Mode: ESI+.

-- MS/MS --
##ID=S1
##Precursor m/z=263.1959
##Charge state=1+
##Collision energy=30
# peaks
158.027,4;
133.105,2;
132.102,100 (C6H14NO2+ (loss of C6H13NO2));
87.100,2;
86.097,96 (C5H12N+ (loss of C7H15NO4))
Interpretation: The ion is C12H27N2O4+. Estimated probability 1.00. RT = 152 s

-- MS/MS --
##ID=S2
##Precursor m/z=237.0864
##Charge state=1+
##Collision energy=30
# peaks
226.969,8;
208.956,18;
147.063,3;
146.060,100 (C9H8NO+ (loss of C2H5NO3));
74.024,5 (C2H4NO2+ (loss of C9H9NO2));
57.071,2
Interpretation: The ion is C11H13N2O4+. Estimated probability 0.99. RT = 170 s.
Possible structures for C11H12N2O4 [M+H]+ (probability): 0.34 3-(3-hydroxy-2-oxo-2,3-dihydro-1H-indol-3-yl)-alanine, NC(CC1(O)C(=O)Nc2ccccc21)C(=O)O; 0.06 O=C(O)C(Cc1c[nH]c2ccc(O)cc12)NO; 0.04 Formylkynurenine, NC(CC(=O)c1ccccc1NC=O)C(=O)O; 0.56 none of these

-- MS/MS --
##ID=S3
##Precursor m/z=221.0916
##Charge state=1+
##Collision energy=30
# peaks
206.889,2;
205.159,3;
204.066,10 (C11H10NO3+ (loss of NH3));
203.082,36 (C11H11N2O2+ (loss of H2O));
193.159,2;
192.946,3;
176.071,4 (C10H10NO2+ (loss of CH3NO));
175.087,100 (C10H11N2O+ (loss of CH2O2));
161.096,8;
158.060,33 (C10H8NO+ (loss of CH5NO2));
157.075,27;
132.044,6 (C8H6NO+ (loss of C3H7NO2));
130.065,14 (C9H8N+ (loss of C2H5NO3));
90.056,3
Interpretation: Likely formula C11H12N2O3 ([M+H]+, ion C11H13N2O3+). Estimated probability 0.94. RT = 172 s.
Possible structures for C11H12N2O3 [M+H]+ (probability): 0.46 Oxindolylalanine, NC(CC1C(=O)Nc2ccccc21)C(=O)O; 0.04 O=C(O)C1CC2c3ccccc3NOC2N1; 0.04 2-(3-amino-2-oxo-3,4-dihydro-1H-quinolin-4-yl)acetic acid, NC1C(=O)Nc2ccccc2C1CC(=O)O; 0.03 O=C(O)C1CC2(O)c3ccccc3NC2N1; 0.43 none of these

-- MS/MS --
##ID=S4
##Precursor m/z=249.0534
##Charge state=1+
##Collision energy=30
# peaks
249.054,5 (C8H13N2O5S+ precursor);
231.141,3;
230.139,10;
204.051,4;
203.049,100 (C7H11N2O3S+ (loss of CH2O2));
186.020,2;
162.022,12 (C5H8NO3S+ (loss of C3H5NO2));
161.097,3;
157.044,4;
146.027,23 (C5H8NO2S+ (loss of C3H5NO3));
144.011,2;
116.018,6 (C4H6NOS+ (loss of C4H7NO4));
100.022,7 (C4H6NS+ (loss of C4H7NO5));
88.040,5 (C3H6NO2+ (loss of C5H7NO3S));
76.040,4
Interpretation: Likely formula C8H12N2O5S ([M+H]+, ion C8H13N2O5S+). Likely class: Carboxylic acids and derivatives. Estimated probability 0.95. RT = 176 s.
Possible structures for C8H12N2O5S [M+H]+ (probability): 0.17 CC1(C(=O)O)NC(C(=O)NCC(=O)O)CS1 (in silico); 0.03 O=C(O)CNC(=O)C1CSCC(C(=O)O)N1 (in silico); 0.80 none of these

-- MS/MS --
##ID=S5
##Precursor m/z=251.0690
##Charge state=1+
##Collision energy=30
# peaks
233.059,4;
204.032,4;
191.218,3;
186.023,7 (C7H8NO3S+ (loss of CH7NO2));
176.038,13 (C6H10NO3S+ (loss of C2H5NO2));
162.022,5 (C5H8NO3S+ (loss of C3H7NO2));
149.047,5;
148.043,100 (C5H10NO2S+ (loss of C3H5NO3));
130.033,14 (C5H8NOS+ (loss of C3H7NO4));
98.984,34;
76.022,39 (C2H6NS+ (loss of C6H9NO5));
63.885,3;
61.986,3;
59.050,3
Interpretation: Likely formula C8H14N2O5S ([M+H]+, ion C8H15N2O5S+). Likely class: Carboxylic acids and derivatives. Estimated probability 0.99. RT = 182 s.
Possible structures for C8H14N2O5S [M+H]+ (probability): 0.21 CC(O)C(=O)NC(CS)C(=O)NCC(=O)O (in silico); 0.79 none of these

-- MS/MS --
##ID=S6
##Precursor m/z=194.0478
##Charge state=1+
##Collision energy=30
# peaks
179.973,2;
176.145,2;
176.038,9 (C6H10NO3S+ (loss of H2O));
148.043,61 (C5H10NO2S+ (loss of CH2O2));
135.945,2;
135.045,21;
130.033,15 (C5H8NOS+ (loss of CH2O2 + H2O));
125.961,4;
122.028,100 (C3H8NO2S+ (loss of C3H4O2));
107.951,13;
105.935,4;
105.001,12 (C3H5O2S+ (loss of C3H7NO2));
90.948,2;
89.941,18;
89.060,2;
88.040,3;
86.990,2;
84.045,2;
76.022,65 (C2H6NS+ (loss of C4H6O4));
58.066,9 (C3H8N+ (loss of C3H4O4S))
Interpretation: Likely formula C6H11NO4S ([M+H]+, ion C6H12NO4S+). Estimated probability 0.99. RT = 182 s.
Possible structures for C6H11NO4S [M+H]+ (probability): 0.44 Lactoylcysteine, CC(O)C(=O)NC(CS)C(=O)O; 0.07 O=C(CCO)NC(CS)C(=O)O; 0.49 none of these

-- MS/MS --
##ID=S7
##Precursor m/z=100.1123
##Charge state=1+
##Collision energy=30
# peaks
83.086,100 (C6H11+ (loss of NH3));
82.030,27;
72.045,50;
71.050,10;
69.034,19;
59.050,10;
58.030,18;
56.050,17 (C3H6N+ (loss of C3H8));
55.055,93 (C4H7+ (loss of C2H7N))
Interpretation: Likely formula C6H13N ([M+H]+, ion C6H14N+). Estimated probability 0.96. RT = 187 s.
Possible structures for C6H13N [M+H]+ (probability): 0.27 Cyclohexylamine, NC1CCCCC1; 0.73 none of these

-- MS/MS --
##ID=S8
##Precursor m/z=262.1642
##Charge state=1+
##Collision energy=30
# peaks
262.165,100 (C12H24NO5+ precursor);
203.092,36 (C9H15O5+ (loss of C3H9N));
159.066,21 (C7H11O4+ (loss of C5H13NO));
151.933,6;
145.050,8 (C6H9O4+ (loss of C6H15NO));
144.192,6;
121.103,6;
104.042,6;
103.040,29 (C4H7O3+ (loss of C8H17NO2));
101.060,22 (C5H9O2+ (loss of C7H15NO3));
88.076,8 (C4H10NO+ (loss of C8H14O4));
86.097,24 (C5H12N+ (loss of C7H12O5));
85.029,92 (C4H5O2+ (loss of C8H19NO3));
60.082,16 (C3H10N+);
57.071,6 (C4H9+)
Interpretation: Fragments are those of a acylcarnitine. Mass fits CAR 5:0;O, C12H23NO5, as [M+H]+. RT = 188 s

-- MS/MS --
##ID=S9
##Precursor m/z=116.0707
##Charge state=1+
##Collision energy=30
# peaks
116.071,54 (C5H10NO2+ precursor);
102.972,2;
99.044,4 (C5H7O2+ (loss of NH3));
98.061,2;
88.076,63 (C4H10NO+ (loss of CO));
84.960,26;
84.045,31 (C4H6NO+ (loss of CH4O));
80.885,2;
72.045,34 (C3H6NO+ (loss of C2H4O));
71.050,11 (C4H7O+ (loss of CH3NO));
70.066,100 (C4H8N+ (loss of CH2O2));
56.050,12 (C3H6N+ (loss of C2H4O2))
Interpretation: The ion is C5H10NO2+. May be an in-source fragment. Estimated probability 1.00. RT = 216 s

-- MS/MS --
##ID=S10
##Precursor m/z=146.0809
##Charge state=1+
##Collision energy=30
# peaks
146.081,100 (C6H12NO3+ precursor);
142.971,43;
134.894,42;
129.055,47 (C6H9O3+ (loss of NH3));
128.071,39 (C6H10NO2+ (loss of H2O));
118.065,54;
111.044,70 (C6H7O2+ (loss of H2O + NH3));
99.044,50 (C5H7O2+ (loss of CH5NO));
84.960,50;
84.045,47 (C4H6NO+ (loss of C2H6O2));
81.035,50 (C5H5O+ (loss of CH7NO2))
Interpretation: The ion is C6H12NO3+. Estimated probability 0.97. RT = 216 s.
Possible structures for C6H11NO3 [M+H]+ (probability): 0.28 4-(aminomethyl)-5-oxopentanoic acid, NCC(C=O)CCC(=O)O; 0.06 2-(aminomethyl)-3,4-dihydro-2H-pyran-3,4-diol, NCC1OC=CC(O)C1O; 0.04 2-(hydroxymethyl)-4-oxopentanamide, CC(=O)CC(CO)C(N)=O; 0.62 none of these

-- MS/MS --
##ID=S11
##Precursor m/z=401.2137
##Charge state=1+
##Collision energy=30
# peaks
401.217,100 (C16H29N6O6+ precursor);
383.203,7;
353.194,3 (C15H25N6O4+ (loss of CH4O2));
342.165,5 (C13H22N6O5+•);
304.162,29 (C11H22N5O5+ (loss of C5H7NO));
286.151,31 (C11H20N5O4+ (loss of C5H9NO2));
269.125,3 (C11H17N4O4+ (loss of C5H12N2O2));
268.139,5;
258.157,9 (C10H20N5O3+ (loss of C6H9NO3));
255.146,15 (C11H19N4O3+ (loss of C5H10N2O3));
251.113,4;
227.225,2;
226.118,3;
214.956,2;
158.093,2 (C6H12N3O2+);
140.083,11 (C6H10N3O+);
130.051,12 (C5H8NO3+);
116.071,26 (C5H10NO2+);
115.087,12 (C5H11N2O+);
112.087,10 (C5H10N3+);
70.066,10 (C4H8N+);
60.046,3 (C2H6NO+)
Interpretation: Likely formula C16H28N6O6 ([M+H]+, ion C16H29N6O6+). Estimated probability 0.99. RT = 217 s

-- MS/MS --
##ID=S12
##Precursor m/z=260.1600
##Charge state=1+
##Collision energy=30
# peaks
189.124,8 (C8H17N2O3+ (loss of C3H5NO));
185.128,7 (C9H17N2O2+ (loss of C2H5NO2));
158.138,3;
157.133,100 (C8H17N2O+ (loss of C3H5NO3));
86.097,54 (C5H12N+ (loss of C6H10N2O4))
Interpretation: Likely formula C11H21N3O4 ([M+H]+, ion C11H22N3O4+). Estimated probability 1.00. RT = 220 s.
Possible structures for C11H21N3O4 [M+H]+ (probability): 0.34 Ala-Leu-Gly, CC(C)CC(NC(=O)C(C)N)C(=O)NCC(=O)O; 0.07 Ala-Ile-Gly, CCC(C)C(NC(=O)C(C)N)C(=O)NCC(=O)O; 0.59 none of these

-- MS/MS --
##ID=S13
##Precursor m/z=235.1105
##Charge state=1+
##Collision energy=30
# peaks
190.122,2;
179.106,3;
86.097,100 (C5H12N+ (loss of C4H7NO3S))
Interpretation: Likely formula C9H18N2O3S ([M+H]+, ion C9H19N2O3S+). Estimated probability 0.93. RT = 226 s.
Possible structures for C9H18N2O3S [M+H]+ (probability): 0.19 leucylcysteine, CC(C)CC(N)C(=O)NC(CS)C(=O)O; 0.81 none of these

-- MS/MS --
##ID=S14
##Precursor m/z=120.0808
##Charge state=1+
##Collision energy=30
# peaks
120.081,100 (C8H10N+ precursor);
118.065,1;
104.058,1;
103.055,20 (C8H7+ (loss of NH3));
93.071,6 (C7H9+ (loss of HCN));
91.055,4 (C7H7+ (loss of CH3N));
84.960,1;
74.061,1;
70.064,1;
56.051,1 (C3H6N+ (loss of C5H4));
55.935,1
Interpretation: The ion is C8H10N+. May be an in-source fragment. Estimated probability 1.00. RT = 228 s

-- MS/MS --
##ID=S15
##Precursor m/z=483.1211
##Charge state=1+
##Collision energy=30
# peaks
334.110,5;
305.080,7;
291.067,9;
287.072,6;
259.076,3;
245.057,13;
227.050,3;
205.064,2;
199.053,3;
193.065,4;
184.060,16 (C6H8N4O3+•);
183.077,3;
179.049,12 (C5H11N2O3S+);
170.027,12 (C7H8NO2S+);
162.021,11;
157.068,6;
156.066,100 (C7H10NO3+);
144.011,3;
142.032,14 (C6H8NOS+);
112.051,30 (C4H6N3O+);
84.045,3;
76.022,10 (C2H6NS+)
Interpretation: Likely formula C16H26N4O9S2 ([M+H]+, ion C16H27N4O9S2+). Likely class: Carboxylic acids and derivatives. Estimated probability 0.98. RT = 229 s.
Possible structures for C16H26N4O9S2 [M+H]+ (probability): 0.22 CC(NC(CCC(=O)NC(CS)C(=O)NCC(=O)O)C(=O)O)C(=O)NC(CS)C(=O)O (in silico); 0.78 none of these

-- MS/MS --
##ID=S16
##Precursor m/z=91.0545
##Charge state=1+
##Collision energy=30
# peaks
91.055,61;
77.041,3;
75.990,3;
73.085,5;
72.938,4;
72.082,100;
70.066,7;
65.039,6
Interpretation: Unassigned. RT = 229 s

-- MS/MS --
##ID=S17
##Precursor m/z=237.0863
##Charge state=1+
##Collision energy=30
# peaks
237.086,7 (C11H13N2O4+ precursor);
226.247,3;
220.060,17;
202.051,35 (C11H8NO3+ (loss of H2O + NH3));
193.068,3;
192.066,100 (C10H10NO3+ (loss of CH3NO));
191.083,6 (C10H11N2O2+ (loss of CH2O2));
175.059,3;
174.055,68 (C10H8NO2+ (loss of CH5NO2));
164.071,23 (C9H10NO2+ (piece *CC(=O)c1ccccc1NC=O));
163.087,7 (C9H11N2O+ (loss of C2H2O3));
150.055,27 (C8H8NO2+ (piece *C(=O)c1ccccc1NC=O));
146.060,52 (C9H8NO+ (loss of C2H5NO3));
137.080,4;
136.076,93 (C8H10NO+ (loss of C3H3NO3));
120.045,6 (C7H6NO+ (piece *c1ccccc1NC=O));
118.065,3 (C8H8N+ (loss of C3H5NO4));
99.009,8 (C4H3O3+ (loss of C7H10N2O));
95.086,3;
94.066,36 (C6H8N+ (loss of C5H5NO4));
92.943,3;
74.024,4 (C2H4NO2+ (loss of C9H9NO2))
Interpretation: Level 2: Formylkynurenine | C11H12N2O4 | [M+H]+ | NC(CC(=O)c1ccccc1NC=O)C(=O)O. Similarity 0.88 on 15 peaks. RT = 234 s

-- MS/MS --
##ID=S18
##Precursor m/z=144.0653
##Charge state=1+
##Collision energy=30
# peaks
144.065,27 (C6H10NO3+ precursor);
116.973,4;
116.071,5 (C5H10NO2+ (loss of CO));
99.044,8 (C5H7O2+ (loss of CH3NO));
98.061,5 (C5H8NO+ (loss of CH2O2));
84.045,100 (C4H6NO+ (loss of C2H4O2));
52.041,3
Interpretation: The ion is C6H10NO3+. Estimated probability 1.00. RT = 235 s.
Possible structures (probability): 0.36 Methyl L-pyroglutamate, COC(=O)C1CCC(O)=N1 as [M+H]+; 0.05 Glutamic acid gamma methyl ester, COC(=O)CCC(N)C(=O)O as [M+H-H2O]+; 0.04 methyl glutamate, COC(=O)C(N)CCC(=O)O as [M+H-H2O]+; 0.55 none of these

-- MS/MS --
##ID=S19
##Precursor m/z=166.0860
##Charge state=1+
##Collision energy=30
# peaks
166.087,8 (C9H12NO2+ precursor);
149.060,3;
131.050,4;
121.084,3;
120.081,100 (C8H10N+ phenylalanine immonium)
Interpretation: Phenylalanine, NC(Cc1ccccc1)C(=O)O; C9H11NO2, [M+H]+. No standard was run. Estimated probability 0.93. RT = 238 s.
Possible structures for C9H11NO2 [M+H]+ (probability): 0.93 Phenylalanine, NC(Cc1ccccc1)C(=O)O; 0.07 none of these

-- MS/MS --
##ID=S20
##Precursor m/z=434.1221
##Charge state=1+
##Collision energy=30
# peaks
308.089,7 (C13H14N3O6+ (loss of C3H10O3S));
291.067,3;
245.058,5;
233.059,41;
202.053,2;
180.051,4;
179.049,100;
170.027,3;
162.022,59;
149.023,9 (C8H5O3+);
144.012,5 (C5H6NO2S+);
130.051,6 (C5H8NO3+);
128.043,2;
127.039,41 (C6H7O3+);
116.016,2;
85.102,8 (C6H13+);
84.045,3;
76.022,35 (C2H6NS+);
71.086,12 (C5H11+);
57.071,7 (C4H9+)
Interpretation: Likely formula C16H23N3O9S ([M+H]+, ion C16H24N3O9S+). Estimated probability 0.97. RT = 245 s

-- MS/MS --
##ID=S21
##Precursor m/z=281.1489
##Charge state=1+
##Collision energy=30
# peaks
281.150,3 (C14H21N2O4+ precursor);
182.082,19 (C9H12NO3+ (piece *NC(Cc1ccc(O)cc1)C(=O)O));
165.054,6;
136.075,6 (C8H10NO+ tyrosine immonium);
72.082,100 (C4H10N+ valine immonium);
55.055,4 (C4H7+)
Interpretation: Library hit: Val-Tyr; C14H20N2O4; [M+H]+; CC(C)C(N)C(=O)NC(Cc1ccc(O)cc1)C(=O)O. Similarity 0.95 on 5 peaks. RT = 248 s

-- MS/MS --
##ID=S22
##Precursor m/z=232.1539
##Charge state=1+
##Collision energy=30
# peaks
232.154,57 (C11H22NO4+ precursor);
173.081,29 (C8H13O4+ (loss of C3H9N));
144.102,3;
85.029,100 (C4H5O2+ (loss of C7H17NO2));
71.050,3;
60.082,15 (C3H10N+ (loss of C8H12O4))
Interpretation: The ion is C11H22NO4+. Estimated probability 1.00. RT = 252 s

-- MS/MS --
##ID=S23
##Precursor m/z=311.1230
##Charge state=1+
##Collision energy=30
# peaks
294.095,14;
293.122,19;
292.120,49;
265.124,15;
264.124,53;
248.091,14;
246.114,18;
244.097,9;
202.086,12 (C12H12NO2+ (loss of C2H7NO4));
182.082,67 (C9H12NO3+ (loss of C5H7NO3));
178.087,16 (C10H12NO2+ (loss of C4H7NO4));
166.087,32 (C9H12NO2+ (loss of C5H7NO4));
165.054,100 (C9H9O3+ (loss of C5H10N2O3));
143.057,9;
136.076,73 (C8H10NO+ (loss of C6H9NO5));
132.082,25 (C9H10N+ (loss of C5H9NO6));
130.051,19 (C5H8NO3+ (loss of C9H11NO3));
127.039,12 (C6H7O3+ (loss of C8H12N2O3));
120.081,44 (C8H10N+ (loss of C6H9NO6));
97.029,13 (C5H5O2+);
84.045,17 (C4H6NO+);
69.887,8
Interpretation: Glutamyltyrosine, NC(CCC(=O)NC(Cc1ccc(O)cc1)C(=O)O)C(=O)O or a close isomer (C14H18N2O6, [M+H]+). Estimated probability 0.91. RT = 252 s.
Possible structures for C14H18N2O6 [M+H]+ (probability): 0.30 Glutamyltyrosine, NC(CCC(=O)NC(Cc1ccc(O)cc1)C(=O)O)C(=O)O; 0.12 NC(=O)CCC(NC(Cc1ccc(O)cc1)C(=O)O)C(=O)O; 0.58 none of these

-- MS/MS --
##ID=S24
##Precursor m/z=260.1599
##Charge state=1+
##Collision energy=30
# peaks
243.133,36;
242.151,100 (C11H20N3O3+ (loss of H2O));
225.125,7 (C11H17N2O3+ (loss of H2O + NH3));
198.132,4;
197.128,89;
196.145,10 (C10H18N3O+ (loss of CH2O2 + H2O));
132.102,54 (C6H14NO2+ (loss of C5H8N2O2));
129.066,7 (C5H9N2O2+ (loss of C6H13NO2));
101.072,11 (C4H9N2O+ (loss of C7H13NO3));
86.097,29 (C5H12N+ (loss of C6H10N2O4));
84.045,25 (C4H6NO+ (loss of C7H16N2O3));
83.061,18 (C4H7N2+ (loss of C7H15NO4))
Interpretation: Likely formula C11H21N3O4 ([M+H]+, ion C11H22N3O4+). Estimated probability 0.98. RT = 253 s.
Possible structures for C11H21N3O4 [M+H]+ (probability): 0.10 Gln-Ile, CCC(C)C(NC(=O)C(N)CCC(N)=O)C(=O)O; 0.06 Gln-Leu, CC(C)CC(NC(=O)C(N)CCC(N)=O)C(=O)O; 0.84 none of these

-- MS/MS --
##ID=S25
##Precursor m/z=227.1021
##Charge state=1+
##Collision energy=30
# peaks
227.102,24 (C10H15N2O4+ precursor);
209.092,9 (C10H13N2O3+ (loss of H2O));
184.098,2;
181.098,16 (C9H13N2O2+ (loss of CH2O2));
117.074,3;
116.071,100 (C5H10NO2+ (loss of C5H5NO2));
111.118,2;
95.086,3;
93.055,3;
90.977,3;
84.045,33 (C4H6NO+ (piece *C1CCC(=O)N1));
70.066,21 (C4H8N+ pyrrolinium (proline/pyrrolidine immonium))
Interpretation: C10H14N2O4, seen as [M+H]+. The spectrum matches PyroGlu-Pro, O=C1CCC(C(=O)N2CCCC2C(=O)O)N1 (MSI level 2). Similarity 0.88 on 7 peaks. RT = 255 s

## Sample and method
Sample origin: Homo sapiens
Mass spectrometer: Agilent 6545 QTOF
Extract: 80% methanol
Material: breast cancer cells
Genotype: KDM2B knockdown (shKDM2B)
Strain: MDA-MB-231
This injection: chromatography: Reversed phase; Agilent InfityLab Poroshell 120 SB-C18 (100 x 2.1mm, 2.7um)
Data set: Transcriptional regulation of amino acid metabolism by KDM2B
